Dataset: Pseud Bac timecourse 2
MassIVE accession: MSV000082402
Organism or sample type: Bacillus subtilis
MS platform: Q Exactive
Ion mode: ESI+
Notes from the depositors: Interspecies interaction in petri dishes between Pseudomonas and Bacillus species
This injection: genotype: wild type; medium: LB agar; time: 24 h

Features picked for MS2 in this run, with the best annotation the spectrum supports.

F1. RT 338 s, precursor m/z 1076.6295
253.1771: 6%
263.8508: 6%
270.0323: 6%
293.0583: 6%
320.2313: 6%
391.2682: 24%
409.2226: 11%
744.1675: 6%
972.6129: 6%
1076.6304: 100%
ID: Unassigned.

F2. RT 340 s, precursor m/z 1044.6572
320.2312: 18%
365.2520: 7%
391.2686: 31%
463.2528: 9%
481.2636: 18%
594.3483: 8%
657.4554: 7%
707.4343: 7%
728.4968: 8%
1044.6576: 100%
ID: Level 2: Surfactin B | C52H91N7O13 | [M+Na]+ | CC(C)CCCCCCCCC1CC(=O)NC(CCC(=O)O)C(=O)NC(CC(C)C)C(=O)NC(CC(C)C)C(=O)NC(C(C)C)C(=O)NC(CC(=O)O)C(=O)NC(CC(C)C)C(=O)NC(CC(C)C)C(=O)O1 The spectrum does not place double bonds or branches. Class: Peptidomimetics.
Peak assignments: 1044.6576 C52H91N7NaO13+ (precursor); 320.2312 C16H31N3NaO2+

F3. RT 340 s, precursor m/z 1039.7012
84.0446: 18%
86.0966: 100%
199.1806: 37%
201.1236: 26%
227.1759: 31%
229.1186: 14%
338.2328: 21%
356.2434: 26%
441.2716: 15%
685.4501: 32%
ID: Surfactin B, CC(C)CCCCCCCCC1CC(=O)NC(CCC(=O)O)C(=O)NC(CC(C)C)C(=O)NC(CC(C)C)C(=O)NC(C(C)C)C(=O)NC(CC(=O)O)C(=O)NC(CC(C)C)C(=O)NC(CC(C)C)C(=O)O1 or a close isomer (C52H91N7O13, [M+NH4]+). Class: Peptidomimetics.
Possible structures for C52H91N7O13 [M+NH4]+ (probability): Surfactin B, CC(C)CCCCCCCCC1CC(=O)NC(CCC(=O)O)C(=O)NC(CC(C)C)C(=O)NC(CC(C)C)C(=O)NC(C(C)C)C(=O)NC(CC(=O)O)C(=O)NC(CC(C)C)C(=O)NC(CC(C)C)C(=O)O1 0.17; Surfactin, CCCCCCCCCCCC1CC(=O)NC(CCC(=O)O)C(=O)NC(CC(C)C)C(=O)NC(CC(C)C)C(=O)NC(C(C)C)C(=O)NC(CC(=O)O)C(=O)NC(CC(C)C)C(=O)NC(CC(C)C)C(=O)O1 0.09; CCC(C)C1NC(=O)C(CC(C)C)NC(=O)C(CC(=O)O)NC(=O)C(C(C)C)NC(=O)C(CC(C)C)NC(=O)C(CC(C)C)NC(=O)C(CCC(=O)O)NC(=O)CC(CCCCCCCCC(C)C)OC1=O 0.06; CCC(C)CCCCCCCC1CC(=O)NC(CCC(=O)O)C(=O)NC(CC(C)C)C(=O)NC(CC(C)C)C(=O)NC(C(C)C)C(=O)NC(CC(=O)O)C(=O)NC(CC(C)C)C(=O)NC(CC(C)C)C(=O)O1 0.04; not listed 0.64
Peak assignments: 229.1186 C10H17N2O4+; 227.1759 C12H23N2O2+; 201.1236 C9H17N2O3+; 199.1806 C11H23N2O+; 86.0966 C5H12N+; 84.0446 C4H6NO+

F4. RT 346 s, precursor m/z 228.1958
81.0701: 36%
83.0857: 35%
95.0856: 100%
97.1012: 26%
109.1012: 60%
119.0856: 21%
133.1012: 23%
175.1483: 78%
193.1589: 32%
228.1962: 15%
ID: Composition C13H26NO2+; not identified further. Class: Fatty Acyls.
Peak assignments: 228.1962 C13H26NO2+ (precursor); 193.1589 C13H21O+; 175.1483 C13H19+; 133.1012 C10H13+; 119.0856 C9H11+; 109.1012 C8H13+; 97.1012 C7H13+; 95.0856 C7H11+; 83.0857 C6H11+; 81.0701 C6H9+

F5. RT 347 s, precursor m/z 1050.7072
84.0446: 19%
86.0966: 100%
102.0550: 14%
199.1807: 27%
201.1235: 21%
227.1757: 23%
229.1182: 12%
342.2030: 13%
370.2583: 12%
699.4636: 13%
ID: Ion C54H96N7O13+, likely [M+H]+ of C54H95N7O13; structure open. Class: Peptidomimetics.
Possible structures for C54H95N7O13 [M+H]+ (probability): CC(C)CCCCCCCCCC1CC(=O)NC(CCC(=O)O)C(=O)NC(CC(C)C)C(=O)NC(CC(C)C)C(=O)NC(CC(C)C)C(=O)NC(CC(=O)O)C(=O)NC(CC(C)C)C(=O)NC(CC(C)C)C(=O)O1 (in silico) 0.19; [Ile4,7]Surfactin, CCCCCCCCCCCCC1CC(=O)NC(CCC(=O)O)C(=O)NC(CC(C)C)C(=O)NC(CC(C)C)C(=O)NC(C(C)CC)C(=O)NC(CC(=O)O)C(=O)NC(CC(C)C)C(=O)NC(C(C)CC)C(=O)O1 0.03; not listed 0.78
Peak assignments: 370.2583 C20H36NO5+; 229.1182 C10H17N2O4+; 227.1757 C12H23N2O2+; 201.1235 C9H17N2O3+; 199.1807 C11H23N2O+; 102.0550 C4H8NO2+; 86.0966 C5H12N+; 84.0446 C4H6NO+

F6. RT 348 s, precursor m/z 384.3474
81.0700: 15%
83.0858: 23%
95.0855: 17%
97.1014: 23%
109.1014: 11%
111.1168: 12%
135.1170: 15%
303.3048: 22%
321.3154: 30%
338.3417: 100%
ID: Ion C23H46NO3+, likely [M+H]+ of C23H45NO3; structure open.
Possible structures for C23H45NO3 [M+H]+ (probability): 23-amino-23-oxotricosanoic acid, NC(=O)CCCCCCCCCCCCCCCCCCCCCC(=O)O 0.14; not listed 0.86
Peak assignments: 338.3417 C22H44NO+; 321.3154 C22H41O+; 303.3048 C22H39+; 135.1170 C10H15+; 111.1168 C8H15+; 109.1014 C8H13+; 97.1014 C7H13+; 95.0855 C7H11+; 83.0858 C6H11+; 81.0700 C6H9+

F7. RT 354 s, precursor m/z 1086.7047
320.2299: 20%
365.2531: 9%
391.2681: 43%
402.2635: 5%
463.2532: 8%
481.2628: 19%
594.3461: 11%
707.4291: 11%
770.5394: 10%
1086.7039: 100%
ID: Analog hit: Surfactin B | CC(C)CCCCCCCCC1CC(=O)NC(CCC(=O)O)C(=O)NC(CC(C)C)C(=O)NC(CC(C)C)C(=O)NC(C(C)C)C(=O)NC(CC(=O)O)C(=O)NC(CC(C)C)C(=O)NC(CC(C)C)C(=O)O1 | [M+Na]+ | delta +42.0470 | +C3H6. 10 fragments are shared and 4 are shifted. That gives C55H97N7O13 ([M+Na]+). Suggests C3H6 more (longer chain). The link is tentative.

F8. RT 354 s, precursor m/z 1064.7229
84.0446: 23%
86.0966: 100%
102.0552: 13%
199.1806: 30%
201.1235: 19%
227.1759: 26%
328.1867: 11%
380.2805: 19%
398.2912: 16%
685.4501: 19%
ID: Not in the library, but it fragments like Surfactin B (CC(C)CCCCCCCCC1CC(=O)NC(CCC(=O)O)C(=O)NC(CC(C)C)C(=O)NC(CC(C)C)C(=O)NC(C(C)C)C(=O)NC(CC(=O)O)C(=O)NC(CC(C)C)C(=O)NC(CC(C)C)C(=O)O1) offset by +42.0470 = +C3H6. 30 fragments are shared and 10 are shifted. That gives C55H97N7O13 ([M+H]+). Likely change: C3H6 more (longer chain).
Peak assignments: 227.1759 C12H23N2O2+; 201.1235 C9H17N2O3+; 199.1806 C11H23N2O+; 102.0552 C4H8NO2+; 86.0966 C5H12N+; 84.0446 C4H6NO+

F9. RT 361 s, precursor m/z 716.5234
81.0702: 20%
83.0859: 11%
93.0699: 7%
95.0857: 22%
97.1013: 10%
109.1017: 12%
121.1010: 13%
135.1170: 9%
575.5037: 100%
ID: Lipid: PE 34:2 (C39H74NO8P, [M+H]+).
Peak assignments: 575.5037 C37H67O4+; 135.1170 C10H15+; 121.1010 C9H13+; 109.1017 C8H13+; 97.1013 C7H13+; 95.0857 C7H11+; 93.0699 C7H9+; 83.0859 C6H11+; 81.0702 C6H9+

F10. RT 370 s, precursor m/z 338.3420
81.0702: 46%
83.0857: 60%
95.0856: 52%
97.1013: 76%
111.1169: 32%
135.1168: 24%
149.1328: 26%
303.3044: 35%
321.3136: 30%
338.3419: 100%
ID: Composition C22H44NO+; not identified further. Class: Fatty Acyls. May be an in-source fragment.
Peak assignments: 338.3419 C22H44NO+ (precursor); 303.3044 C22H39+; 149.1328 C11H17+; 135.1168 C10H15+; 111.1169 C8H15+; 97.1013 C7H13+; 95.0856 C7H11+; 83.0857 C6H11+; 81.0702 C6H9+

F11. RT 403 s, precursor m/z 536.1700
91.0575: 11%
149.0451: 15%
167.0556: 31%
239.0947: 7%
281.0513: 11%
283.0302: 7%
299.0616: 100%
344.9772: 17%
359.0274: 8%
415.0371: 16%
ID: Unknown.

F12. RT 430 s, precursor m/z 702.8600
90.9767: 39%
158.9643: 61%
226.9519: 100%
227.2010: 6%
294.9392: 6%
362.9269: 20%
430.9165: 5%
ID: No confident match or formula.

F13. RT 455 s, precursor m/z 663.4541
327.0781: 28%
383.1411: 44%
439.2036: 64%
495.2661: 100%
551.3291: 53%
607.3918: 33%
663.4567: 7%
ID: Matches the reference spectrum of Tris(2,4-di-tert-butylphenyl)phosphate. Formula C42H63O4P, ion [M+H]+, structure CC(C)(C)c1ccc(OP(=O)(Oc2ccc(C(C)(C)C)cc2C(C)(C)C)Oc2ccc(C(C)(C)C)cc2C(C)(C)C)c(C(C)(C)C)c1. Isomers are not excluded. (Organic acids and derivatives > Organic phosphoric acids and derivatives).
Peak assignments: 663.4567 C42H64O4P+ (precursor); 607.3918 C38H56O4P+; 551.3291 C34H48O4P+; 495.2661 C30H40O4P+; 439.2036 C26H32O4P+; 383.1411 C22H24O4P+

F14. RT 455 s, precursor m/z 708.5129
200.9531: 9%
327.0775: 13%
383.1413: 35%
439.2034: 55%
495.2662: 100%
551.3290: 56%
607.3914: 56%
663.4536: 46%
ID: No confident match or formula.

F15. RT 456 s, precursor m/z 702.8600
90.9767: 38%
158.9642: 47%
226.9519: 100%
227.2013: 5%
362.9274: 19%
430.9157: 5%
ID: Unassigned.

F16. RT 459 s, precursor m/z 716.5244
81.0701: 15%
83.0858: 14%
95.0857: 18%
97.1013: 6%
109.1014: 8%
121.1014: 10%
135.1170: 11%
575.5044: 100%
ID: Lipid: PE 34:2 (C39H74NO8P, [M+H]+).
Peak assignments: 575.5044 C37H67O4+; 135.1170 C10H15+; 121.1014 C9H13+; 109.1014 C8H13+; 97.1013 C7H13+; 95.0857 C7H11+; 83.0858 C6H11+; 81.0701 C6H9+
